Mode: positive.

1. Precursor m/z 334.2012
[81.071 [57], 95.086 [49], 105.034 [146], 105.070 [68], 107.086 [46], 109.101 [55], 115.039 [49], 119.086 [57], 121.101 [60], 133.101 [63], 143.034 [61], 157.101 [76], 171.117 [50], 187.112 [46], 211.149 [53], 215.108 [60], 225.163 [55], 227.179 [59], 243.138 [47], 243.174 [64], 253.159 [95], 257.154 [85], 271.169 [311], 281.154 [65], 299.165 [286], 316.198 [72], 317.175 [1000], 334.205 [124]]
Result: Ion C19H28NO4+, likely [M+NH4]+ of C19H24O4; structure open. (p = 0.96). Retention time: 570 s.
Fragment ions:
- m/z 81.071 C6H9+
- m/z 95.086 C7H11+
- m/z 105.034 C7H5O+
- m/z 105.070 C8H9+
- m/z 107.086 C8H11+
- m/z 109.101 C8H13+
- m/z 115.039 C5H7O3+
- m/z 119.086 C9H11+
- m/z 121.101 C9H13+
- m/z 143.034 C6H7O4+
- m/z 157.101 C12H13+
- m/z 171.117 C13H15+
- m/z 187.112 C13H15O+
- m/z 211.149 C16H19+
- m/z 215.108 C14H15O2+
- m/z 243.138 C16H19O2+
- m/z 253.159 C18H21O+
- m/z 257.154 C17H21O2+
- m/z 281.154 C19H21O2+
- m/z 299.165 C19H23O3+
- m/z 317.175 C19H25O4+
- m/z 334.205 C19H28NO4+ precursor

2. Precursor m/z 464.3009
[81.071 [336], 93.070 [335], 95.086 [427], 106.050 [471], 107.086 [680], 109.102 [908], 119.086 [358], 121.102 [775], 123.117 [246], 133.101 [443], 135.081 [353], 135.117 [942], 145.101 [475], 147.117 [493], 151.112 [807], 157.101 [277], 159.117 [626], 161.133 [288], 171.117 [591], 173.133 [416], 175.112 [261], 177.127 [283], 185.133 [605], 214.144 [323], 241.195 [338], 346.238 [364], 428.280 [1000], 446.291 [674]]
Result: Ion formula C26H42NO6+; adduct and structure open. (p = 1.00). Retention time: 571 s.
Fragment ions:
- m/z 81.071 C6H9+
- m/z 93.070 C7H9+
- m/z 95.086 C7H11+
- m/z 106.050 C3H8NO3+
- m/z 107.086 C8H11+
- m/z 109.102 C8H13+
- m/z 119.086 C9H11+
- m/z 121.102 C9H13+
- m/z 123.117 C9H15+
- m/z 135.081 C9H11O+
- m/z 135.117 C10H15+
- m/z 147.117 C11H15+
- m/z 151.112 C10H15O+
- m/z 157.101 C12H13+
- m/z 159.117 C12H15+
- m/z 161.133 C12H17+
- m/z 171.117 C13H15+
- m/z 173.133 C13H17+
- m/z 175.112 C12H15O+
- m/z 177.127 C12H17O+
- m/z 185.133 C14H17+
- m/z 214.144 C11H20NO3+
- m/z 241.195 C18H25+
- m/z 346.238 C21H32NO3+
- m/z 428.280 C26H38NO4+
- m/z 446.291 C26H40NO5+

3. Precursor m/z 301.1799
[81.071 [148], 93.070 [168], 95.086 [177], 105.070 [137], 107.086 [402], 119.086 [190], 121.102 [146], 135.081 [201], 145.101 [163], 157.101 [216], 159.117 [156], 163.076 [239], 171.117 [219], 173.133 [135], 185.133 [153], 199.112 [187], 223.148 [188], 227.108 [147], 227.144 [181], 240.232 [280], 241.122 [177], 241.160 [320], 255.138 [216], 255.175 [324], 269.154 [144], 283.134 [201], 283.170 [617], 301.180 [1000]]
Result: Ion formula C19H25O3+; adduct and structure open. (p = 0.99). Retention time: 572 s.
Fragment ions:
- m/z 81.071 C6H9+
- m/z 93.070 C7H9+
- m/z 95.086 C7H11+
- m/z 105.070 C8H9+
- m/z 107.086 C8H11+
- m/z 119.086 C9H11+
- m/z 121.102 C9H13+
- m/z 135.081 C9H11O+
- m/z 157.101 C12H13+
- m/z 159.117 C12H15+
- m/z 163.076 C10H11O2+
- m/z 171.117 C13H15+
- m/z 173.133 C13H17+
- m/z 185.133 C14H17+
- m/z 199.112 C14H15O+
- m/z 223.148 C17H19+
- m/z 227.108 C15H15O2+
- m/z 227.144 C16H19O+
- m/z 241.122 C16H17O2+
- m/z 241.160 C17H21O+
- m/z 255.138 C17H19O2+
- m/z 255.175 C18H23O+
- m/z 269.154 C18H21O2+
- m/z 283.170 C19H23O2+
- m/z 301.180 C19H25O3+ precursor

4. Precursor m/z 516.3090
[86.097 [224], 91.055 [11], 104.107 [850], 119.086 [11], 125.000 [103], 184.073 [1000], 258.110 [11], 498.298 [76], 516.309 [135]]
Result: [M+H]+ of LPC 18:4, C26H46NO7P (rule-based lipid annotation). Retention time: 572 s.
Fragment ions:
- m/z 86.097 C5H12N+
- m/z 104.107 C5H14NO+
- m/z 125.000 C2H6O4P+
- m/z 184.073 C5H15NO4P+
- m/z 498.298 C26H45NO6P+
- m/z 516.309 C26H47NO7P+ precursor

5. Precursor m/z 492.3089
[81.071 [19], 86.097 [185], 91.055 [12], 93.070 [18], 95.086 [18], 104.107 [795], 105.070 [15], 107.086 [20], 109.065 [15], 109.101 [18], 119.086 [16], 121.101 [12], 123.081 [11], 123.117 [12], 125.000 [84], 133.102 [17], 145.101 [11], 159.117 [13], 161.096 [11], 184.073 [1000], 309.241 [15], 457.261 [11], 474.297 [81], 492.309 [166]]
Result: [M+H]+ of LPC 16:2, C24H46NO7P (rule-based lipid annotation). Retention time: 573 s.
Fragment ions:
- m/z 86.097 C5H12N+
- m/z 104.107 C5H14NO+
- m/z 125.000 C2H6O4P+
- m/z 184.073 C5H15NO4P+
- m/z 492.309 C24H47NO7P+ precursor

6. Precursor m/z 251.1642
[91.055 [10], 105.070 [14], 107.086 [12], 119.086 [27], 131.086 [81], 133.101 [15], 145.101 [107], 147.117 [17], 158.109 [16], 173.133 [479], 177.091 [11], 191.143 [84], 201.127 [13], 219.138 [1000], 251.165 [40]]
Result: Ion C15H23O3+, likely [M+H]+ of C15H22O3; structure open. (p = 0.96). Retention time: 574 s.
Chance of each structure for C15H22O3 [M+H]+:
- C=C1C2CCC(C)(C)C1CCC(=O)C2C(=O)OC, p=6%
- 3-(2-adamantyl)-2-(methoxymethyl)prop-2-enoic acid, COCC(=CC1C2CC3CC(C2)CC1C3)C(=O)O, p=4%
- something else, p=90%
Fragment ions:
- m/z 131.086 C10H11+
- m/z 173.133 C13H17+
- m/z 191.143 C13H19O+
- m/z 219.138 C14H19O2+
- m/z 251.165 C15H23O3+ precursor

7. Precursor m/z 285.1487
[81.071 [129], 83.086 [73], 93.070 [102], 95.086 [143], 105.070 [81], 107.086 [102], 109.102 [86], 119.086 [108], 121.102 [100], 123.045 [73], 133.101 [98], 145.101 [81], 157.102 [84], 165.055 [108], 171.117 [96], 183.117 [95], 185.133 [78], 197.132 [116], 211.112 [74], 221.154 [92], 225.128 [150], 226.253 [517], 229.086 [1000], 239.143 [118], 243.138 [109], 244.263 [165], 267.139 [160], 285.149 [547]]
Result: Ion formula C18H21O3+; adduct and structure open. (p = 0.98). Retention time: 575 s.
Fragment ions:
- m/z 81.071 C6H9+
- m/z 83.086 C6H11+
- m/z 93.070 C7H9+
- m/z 95.086 C7H11+
- m/z 105.070 C8H9+
- m/z 107.086 C8H11+
- m/z 109.102 C8H13+
- m/z 119.086 C9H11+
- m/z 121.102 C9H13+
- m/z 123.045 C7H7O2+
- m/z 157.102 C12H13+
- m/z 165.055 C9H9O3+
- m/z 171.117 C13H15+
- m/z 183.117 C14H15+
- m/z 185.133 C14H17+
- m/z 211.112 C15H15O+
- m/z 225.128 C16H17O+
- m/z 229.086 C14H13O3+
- m/z 239.143 C17H19O+
- m/z 267.139 C18H19O2+
- m/z 285.149 C18H21O3+ precursor

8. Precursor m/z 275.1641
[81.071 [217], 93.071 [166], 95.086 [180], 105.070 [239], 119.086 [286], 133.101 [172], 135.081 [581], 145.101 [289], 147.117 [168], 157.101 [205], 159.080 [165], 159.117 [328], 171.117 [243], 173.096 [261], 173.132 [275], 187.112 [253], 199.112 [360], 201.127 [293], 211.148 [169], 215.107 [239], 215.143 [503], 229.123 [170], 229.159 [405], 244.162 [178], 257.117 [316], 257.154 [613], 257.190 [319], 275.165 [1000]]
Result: Ion formula C17H23O3+; adduct and structure open. (p = 1.00). Retention time: 576 s.
Fragment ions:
- m/z 81.071 C6H9+
- m/z 93.071 C7H9+
- m/z 95.086 C7H11+
- m/z 105.070 C8H9+
- m/z 119.086 C9H11+
- m/z 135.081 C9H11O+
- m/z 147.117 C11H15+
- m/z 157.101 C12H13+
- m/z 159.080 C11H11O+
- m/z 159.117 C12H15+
- m/z 171.117 C13H15+
- m/z 173.096 C12H13O+
- m/z 173.132 C13H17+
- m/z 187.112 C13H15O+
- m/z 199.112 C14H15O+
- m/z 201.127 C14H17O+
- m/z 211.148 C16H19+
- m/z 215.107 C14H15O2+
- m/z 215.143 C15H19O+
- m/z 229.123 C15H17O2+
- m/z 229.159 C16H21O+
- m/z 257.154 C17H21O2+
- m/z 275.165 C17H23O3+ precursor

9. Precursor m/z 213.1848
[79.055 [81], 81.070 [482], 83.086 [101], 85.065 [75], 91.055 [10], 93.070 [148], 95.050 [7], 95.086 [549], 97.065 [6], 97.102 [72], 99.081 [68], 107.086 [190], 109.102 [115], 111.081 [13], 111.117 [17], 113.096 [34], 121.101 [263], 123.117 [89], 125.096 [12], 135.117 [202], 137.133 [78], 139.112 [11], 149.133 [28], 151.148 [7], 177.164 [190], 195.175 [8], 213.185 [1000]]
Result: Ion C13H25O2+, likely [M+H]+ of C13H24O2; structure open. (p = 0.90). Retention time: 576 s.
Fragment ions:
- m/z 79.055 C6H7+
- m/z 81.070 C6H9+
- m/z 83.086 C6H11+
- m/z 85.065 C5H9O+
- m/z 93.070 C7H9+
- m/z 95.086 C7H11+
- m/z 97.102 C7H13+
- m/z 99.081 C6H11O+
- m/z 107.086 C8H11+
- m/z 109.102 C8H13+
- m/z 113.096 C7H13O+
- m/z 123.117 C9H15+
- m/z 135.117 C10H15+
- m/z 137.133 C10H17+
- m/z 149.133 C11H17+
- m/z 177.164 C13H21+
- m/z 213.185 C13H25O2+ precursor

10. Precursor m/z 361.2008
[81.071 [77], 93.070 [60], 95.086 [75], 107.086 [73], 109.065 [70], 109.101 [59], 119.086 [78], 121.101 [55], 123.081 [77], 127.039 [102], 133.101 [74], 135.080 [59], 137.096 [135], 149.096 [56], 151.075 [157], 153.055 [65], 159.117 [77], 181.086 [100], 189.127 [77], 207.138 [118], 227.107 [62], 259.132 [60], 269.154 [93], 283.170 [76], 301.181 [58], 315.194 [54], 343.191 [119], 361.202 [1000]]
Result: Ion formula C21H29O5+; adduct and structure open. (p = 1.00). Retention time: 576 s.
Fragment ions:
- m/z 81.071 C6H9+
- m/z 93.070 C7H9+
- m/z 95.086 C7H11+
- m/z 107.086 C8H11+
- m/z 109.065 C7H9O+
- m/z 109.101 C8H13+
- m/z 119.086 C9H11+
- m/z 121.101 C9H13+
- m/z 123.081 C8H11O+
- m/z 127.039 C6H7O3+
- m/z 135.080 C9H11O+
- m/z 137.096 C9H13O+
- m/z 149.096 C10H13O+
- m/z 151.075 C9H11O2+
- m/z 153.055 C8H9O3+
- m/z 159.117 C12H15+
- m/z 181.086 C10H13O3+
- m/z 189.127 C13H17O+
- m/z 207.138 C13H19O2+
- m/z 227.107 C15H15O2+
- m/z 269.154 C18H21O2+
- m/z 283.170 C19H23O2+
- m/z 301.181 C19H25O3+
- m/z 343.191 C21H27O4+
- m/z 361.202 C21H29O5+ precursor

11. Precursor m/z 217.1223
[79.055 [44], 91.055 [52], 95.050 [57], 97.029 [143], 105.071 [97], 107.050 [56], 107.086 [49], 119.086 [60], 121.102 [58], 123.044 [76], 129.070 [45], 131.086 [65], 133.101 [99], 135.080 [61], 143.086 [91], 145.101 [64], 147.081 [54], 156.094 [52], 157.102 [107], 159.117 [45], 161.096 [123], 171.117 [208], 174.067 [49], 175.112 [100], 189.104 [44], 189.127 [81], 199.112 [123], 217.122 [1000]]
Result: Ion formula C14H17O2+; adduct and structure open. (p = 1.00). Retention time: 580 s.
Fragment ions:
- m/z 79.055 C6H7+
- m/z 91.055 C7H7+
- m/z 95.050 C6H7O+
- m/z 97.029 C5H5O2+
- m/z 105.071 C8H9+
- m/z 107.050 C7H7O+
- m/z 107.086 C8H11+
- m/z 119.086 C9H11+
- m/z 121.102 C9H13+
- m/z 123.044 C7H7O2+
- m/z 129.070 C10H9+
- m/z 131.086 C10H11+
- m/z 135.080 C9H11O+
- m/z 143.086 C11H11+
- m/z 147.081 C10H11O+
- m/z 156.094 C12H12+•
- m/z 157.102 C12H13+
- m/z 159.117 C12H15+
- m/z 161.096 C11H13O+
- m/z 171.117 C13H15+
- m/z 174.067 C11H10O2+•
- m/z 175.112 C12H15O+
- m/z 199.112 C14H15O+
- m/z 217.122 C14H17O2+ precursor

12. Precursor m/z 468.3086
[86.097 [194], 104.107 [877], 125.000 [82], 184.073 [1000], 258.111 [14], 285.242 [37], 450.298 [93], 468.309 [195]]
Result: lysophosphatidylcholine; LPC 14:0; C22H46NO7P; [M+H]+. Retention time: 582 s.
Fragment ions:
- m/z 86.097 C5H12N+
- m/z 104.107 C5H14NO+
- m/z 125.000 C2H6O4P+
- m/z 184.073 C5H15NO4P+
- m/z 450.298 C22H45NO6P+
- m/z 468.309 C22H47NO7P+ precursor

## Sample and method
Source given for the study: environmental samples
Instrument: Q Exactive
Preparation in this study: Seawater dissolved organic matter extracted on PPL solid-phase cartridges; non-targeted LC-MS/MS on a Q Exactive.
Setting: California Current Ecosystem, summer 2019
Extract: PPL solid-phase extraction
Material: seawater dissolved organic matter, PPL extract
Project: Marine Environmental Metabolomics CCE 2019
